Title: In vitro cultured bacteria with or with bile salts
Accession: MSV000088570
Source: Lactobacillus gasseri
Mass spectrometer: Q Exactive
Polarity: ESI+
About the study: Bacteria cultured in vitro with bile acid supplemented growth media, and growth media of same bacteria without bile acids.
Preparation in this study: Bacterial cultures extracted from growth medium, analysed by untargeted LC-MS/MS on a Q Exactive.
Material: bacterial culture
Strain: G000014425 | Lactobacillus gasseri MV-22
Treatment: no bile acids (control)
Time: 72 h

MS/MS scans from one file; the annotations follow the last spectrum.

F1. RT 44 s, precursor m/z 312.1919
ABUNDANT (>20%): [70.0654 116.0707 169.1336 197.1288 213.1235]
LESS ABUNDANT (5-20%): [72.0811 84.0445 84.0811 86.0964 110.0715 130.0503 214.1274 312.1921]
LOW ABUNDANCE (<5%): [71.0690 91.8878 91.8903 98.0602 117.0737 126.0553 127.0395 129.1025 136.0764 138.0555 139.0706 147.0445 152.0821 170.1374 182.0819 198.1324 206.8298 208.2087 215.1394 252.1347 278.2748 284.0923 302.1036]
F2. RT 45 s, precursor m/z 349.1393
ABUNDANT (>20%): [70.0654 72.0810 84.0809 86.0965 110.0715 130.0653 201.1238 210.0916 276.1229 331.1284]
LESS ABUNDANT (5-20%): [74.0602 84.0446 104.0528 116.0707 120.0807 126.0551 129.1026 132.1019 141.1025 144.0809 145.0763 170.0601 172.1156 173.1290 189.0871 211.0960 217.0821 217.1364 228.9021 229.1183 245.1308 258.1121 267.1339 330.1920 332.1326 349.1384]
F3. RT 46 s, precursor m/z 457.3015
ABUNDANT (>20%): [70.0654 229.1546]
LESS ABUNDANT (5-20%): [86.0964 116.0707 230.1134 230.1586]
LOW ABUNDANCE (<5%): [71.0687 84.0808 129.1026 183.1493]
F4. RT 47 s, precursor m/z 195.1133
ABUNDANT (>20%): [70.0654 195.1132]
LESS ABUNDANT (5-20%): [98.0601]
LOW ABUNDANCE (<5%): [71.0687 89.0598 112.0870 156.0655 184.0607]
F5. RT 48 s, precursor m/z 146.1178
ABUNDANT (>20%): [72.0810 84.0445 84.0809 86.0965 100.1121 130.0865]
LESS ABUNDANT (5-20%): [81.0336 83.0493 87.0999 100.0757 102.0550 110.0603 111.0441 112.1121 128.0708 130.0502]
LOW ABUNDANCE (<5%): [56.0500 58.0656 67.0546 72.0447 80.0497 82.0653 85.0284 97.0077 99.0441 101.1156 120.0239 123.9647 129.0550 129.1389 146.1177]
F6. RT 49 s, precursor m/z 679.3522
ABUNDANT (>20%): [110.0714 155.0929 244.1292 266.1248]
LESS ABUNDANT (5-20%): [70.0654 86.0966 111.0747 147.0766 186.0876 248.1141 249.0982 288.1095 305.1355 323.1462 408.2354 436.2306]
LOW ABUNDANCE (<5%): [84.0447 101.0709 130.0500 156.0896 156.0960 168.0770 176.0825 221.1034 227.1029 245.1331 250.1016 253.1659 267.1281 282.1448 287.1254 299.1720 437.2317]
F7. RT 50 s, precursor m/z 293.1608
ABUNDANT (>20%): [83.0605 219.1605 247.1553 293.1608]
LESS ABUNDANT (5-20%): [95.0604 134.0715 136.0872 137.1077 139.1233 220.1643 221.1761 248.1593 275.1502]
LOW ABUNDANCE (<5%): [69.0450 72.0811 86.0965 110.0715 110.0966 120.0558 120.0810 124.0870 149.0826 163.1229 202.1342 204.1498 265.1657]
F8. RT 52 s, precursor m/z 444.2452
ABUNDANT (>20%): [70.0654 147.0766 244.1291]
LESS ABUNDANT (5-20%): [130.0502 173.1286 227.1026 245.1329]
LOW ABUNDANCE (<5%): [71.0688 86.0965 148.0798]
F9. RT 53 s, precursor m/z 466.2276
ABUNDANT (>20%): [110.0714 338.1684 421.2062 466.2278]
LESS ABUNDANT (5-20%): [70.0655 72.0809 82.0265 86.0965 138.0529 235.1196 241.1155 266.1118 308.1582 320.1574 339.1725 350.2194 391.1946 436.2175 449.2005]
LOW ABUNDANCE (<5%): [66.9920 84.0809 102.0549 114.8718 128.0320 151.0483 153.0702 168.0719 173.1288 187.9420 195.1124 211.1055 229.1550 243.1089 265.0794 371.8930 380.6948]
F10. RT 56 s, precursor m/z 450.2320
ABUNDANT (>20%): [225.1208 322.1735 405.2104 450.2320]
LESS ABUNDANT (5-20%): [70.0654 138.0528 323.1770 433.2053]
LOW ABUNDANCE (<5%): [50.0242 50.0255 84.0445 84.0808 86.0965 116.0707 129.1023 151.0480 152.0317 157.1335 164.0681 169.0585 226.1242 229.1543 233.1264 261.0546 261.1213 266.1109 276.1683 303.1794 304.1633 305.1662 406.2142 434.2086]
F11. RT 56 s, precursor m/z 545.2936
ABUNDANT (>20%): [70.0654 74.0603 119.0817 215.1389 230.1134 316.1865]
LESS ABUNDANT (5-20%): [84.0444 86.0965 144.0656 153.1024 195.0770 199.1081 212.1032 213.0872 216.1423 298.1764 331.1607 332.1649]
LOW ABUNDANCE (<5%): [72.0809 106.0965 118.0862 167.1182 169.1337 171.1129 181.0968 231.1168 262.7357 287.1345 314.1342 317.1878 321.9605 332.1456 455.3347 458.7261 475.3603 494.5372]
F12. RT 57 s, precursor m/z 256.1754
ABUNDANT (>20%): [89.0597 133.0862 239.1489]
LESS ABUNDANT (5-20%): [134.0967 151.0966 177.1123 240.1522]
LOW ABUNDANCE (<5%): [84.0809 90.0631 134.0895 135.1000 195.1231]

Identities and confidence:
F1 (312.1919): Formula C15H25N3O4, ion [M+H]+. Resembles Val-pro-pro (CC(C)C(N)C(=O)N1CCCC1C(=O)N1CCCC1C(=O)O) but not peak for peak; possibly an isomer.
F2 (349.1393): Assigned ions: 331.1284 C17H19N2O5+, 201.1238 C9H17N2O3+, 86.0965 C5H12N+. Tentative composition C17H21N2O6+. (p = 0.80)
F3 (457.3015): Ion formula C22H41N4O6+; adduct and structure open. Likely class: Carboxylic acids and derivatives.
F4 (195.1133): Ion formula C10H15N2O2+; adduct and structure open. Possibly formed in the source. (p = 1.00)
F5 (146.1178): Assigned ions: 130.0865 C6H12NO2+, 86.0965 C5H12N+, 84.0809 C5H10N+, 84.0445 C4H6NO+. Ion formula C7H16NO2+; adduct and structure open. (p = 1.00)
F6 (679.3522): Likely formula C29H46N10O9 ([M+H]+, ion C29H47N10O9+). Likely class: Polypeptides.
Structure candidates for C29H46N10O9 [M+H]+, most likely first: CC(C)CC(NC(=O)CNC(=O)C(CCC(N)=O)NC(=O)C(N)Cc1cnc[nH]1)C(=O)N1CCCC1C(=O)NC(CCC(N)=O)C(=O)O, p=30% | CCC(C)C(NC(=O)CNC(=O)C(CCC(N)=O)NC(=O)C(N)Cc1cnc[nH]1)C(=O)N1CCCC1C(=O)NC(CCC(N)=O)C(=O)O (in silico), p=5% | not listed, p=65%
F7 (293.1608): Ion formula C14H21N4O3+; adduct and structure open. Likely class: Carboxylic acids and derivatives.
Structure candidates for C14H20N4O3 [M+H]+, most likely first: CC(C)CC1NC=CN(C(Cc2cnc[nH]2)C(=O)O)C1=O (in silico), p=10% | not listed, p=90%
F8 (444.2452): Fragments: 244.1291 C10H18N3O4+, 147.0766 C5H11N2O3+, 70.0654 C4H8N+. Likely formula C19H33N5O7 ([M+H]+, ion C19H34N5O7+). (p = 0.97).
Structure candidates for C19H33N5O7 [M+H]+, most likely first: CCC(C)C(NC(=O)C(N)CO)C(=O)N1CCCC1C(=O)NC(CCC(N)=O)C(=O)O (in silico), p=13% | CC(C)CC(NC(=O)C(N)CO)C(=O)N1CCCC1C(=O)NC(CCC(N)=O)C(=O)O (in silico), p=6% | not listed, p=81%
F9 (466.2276): Likely formula C19H33N5O7 ([M+Na]+, ion C19H33N5NaO7+). (p = 0.96)
F10 (450.2320): Likely formula C19H33N5O6 ([M+Na]+, ion C19H33N5NaO6+). Likely class: Polypeptides.
Structure candidates for C19H33N5O6 [M+Na]+, most likely first: CC(C)CC(NC(=O)C(C)N)C(=O)N1CCCC1C(=O)NC(CCC(N)=O)C(=O)O (in silico), p=14% | CCC(C)C(NC(=O)C(C)N)C(=O)N1CCCC1C(=O)NC(CCC(N)=O)C(=O)O (in silico), p=5% | not listed, p=81%
F11 (545.2936): Likely formula C23H40N6O9 ([M+H]+, ion C23H41N6O9+). (p = 0.96)
F12 (256.1754): C10H22O6, seen as [M+NH4]+; assigned to pentaethylene glycol, OCCOCCOCCOCCOCCO.
Structure candidates for C10H22O6 [M+NH4]+, most likely first: pentaethylene glycol, OCCOCCOCCOCCOCCO, p=91% | not listed, p=9%
